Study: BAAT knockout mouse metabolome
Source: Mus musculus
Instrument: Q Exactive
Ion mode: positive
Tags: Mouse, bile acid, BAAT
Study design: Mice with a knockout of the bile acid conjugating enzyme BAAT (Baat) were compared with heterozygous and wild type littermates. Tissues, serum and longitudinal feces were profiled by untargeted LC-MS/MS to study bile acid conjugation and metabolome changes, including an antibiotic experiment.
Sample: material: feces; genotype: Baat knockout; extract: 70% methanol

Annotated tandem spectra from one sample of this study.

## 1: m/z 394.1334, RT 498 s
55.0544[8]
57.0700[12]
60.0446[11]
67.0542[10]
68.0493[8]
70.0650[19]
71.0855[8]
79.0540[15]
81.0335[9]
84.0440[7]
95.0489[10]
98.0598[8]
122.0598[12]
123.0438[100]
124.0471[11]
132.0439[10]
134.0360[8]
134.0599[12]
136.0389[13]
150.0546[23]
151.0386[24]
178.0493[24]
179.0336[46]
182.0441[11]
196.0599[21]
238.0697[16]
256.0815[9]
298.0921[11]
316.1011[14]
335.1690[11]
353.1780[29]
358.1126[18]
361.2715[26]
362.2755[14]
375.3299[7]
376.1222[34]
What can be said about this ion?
Ion formula C15H24NO11+; adduct and structure open.
Fragment ions: 376.1222 = C15H22NO10+ (loss of H2O); 358.1126 = C15H20NO9+ (loss of 2 H2O); 316.1011 = C13H18NO8+ (loss of C2H6O3); 298.0921 = C13H16NO7+ (loss of C2H8O4); 256.0815 = C11H14NO6+ (loss of C4H10O5); 196.0599 = C9H10NO4+ (loss of C6H14O7); 182.0441 = C8H8NO4+; 179.0336 = C9H7O4+; 178.0493 = C9H8NO3+; 151.0386 = C8H7O3+; 150.0546 = C8H8NO2+; 136.0389 = C7H6NO2+; 134.0599 = C8H8NO+; 132.0439 = C8H6NO+; 123.0438 = C7H7O2+; 122.0598 = C7H8NO+; 98.0598 = C5H8NO+; 95.0489 = C6H7O+; 84.0440 = C4H6NO+; 81.0335 = C5H5O+; 79.0540 = C6H7+; 71.0855 = C5H11+; 70.0650 = C4H8N+; 68.0493 = C4H6N+; 67.0542 = C5H7+; 60.0446 = C2H6NO+; 57.0700 = C4H9+; 55.0544 = C4H7+

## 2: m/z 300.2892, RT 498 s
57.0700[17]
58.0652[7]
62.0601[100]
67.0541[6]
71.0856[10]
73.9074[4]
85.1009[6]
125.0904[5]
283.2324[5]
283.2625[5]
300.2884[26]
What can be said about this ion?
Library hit: Palmitoylethanolamide; C18H37NO2; [M+H]+; CCCCCCCCCCCCCCCC(=O)NCCO. Chain isomers are possible.
Fragment ions: 300.2884 = C18H38NO2+ (precursor); 283.2625 = C18H35O2+ (loss of NH3); 85.1009 = C6H13+; 71.0856 = C5H11+; 67.0541 = C5H7+; 62.0601 = C2H8NO+; 57.0700 = C4H9+

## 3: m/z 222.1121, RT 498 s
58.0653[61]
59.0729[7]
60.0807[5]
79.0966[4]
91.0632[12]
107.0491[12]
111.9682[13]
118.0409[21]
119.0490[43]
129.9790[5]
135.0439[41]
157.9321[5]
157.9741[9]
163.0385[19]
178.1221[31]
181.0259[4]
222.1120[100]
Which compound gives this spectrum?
Ion formula C12H16NO3+; adduct and structure open.
Fragment ions: 222.1120 = C12H16NO3+ (precursor); 178.1221 = C11H16NO+ (loss of CO2); 163.0385 = C9H7O3+ (loss of C3H9N); 135.0439 = C8H7O2+ (loss of C4H9NO); 119.0490 = C8H7O+ (loss of C4H9NO2); 118.0409 = C8H6O+•; 107.0491 = C7H7O+ (loss of C5H9NO2); 60.0807 = C3H10N+ (loss of C9H6O3); 58.0653 = C3H8N+ (loss of C9H8O3)
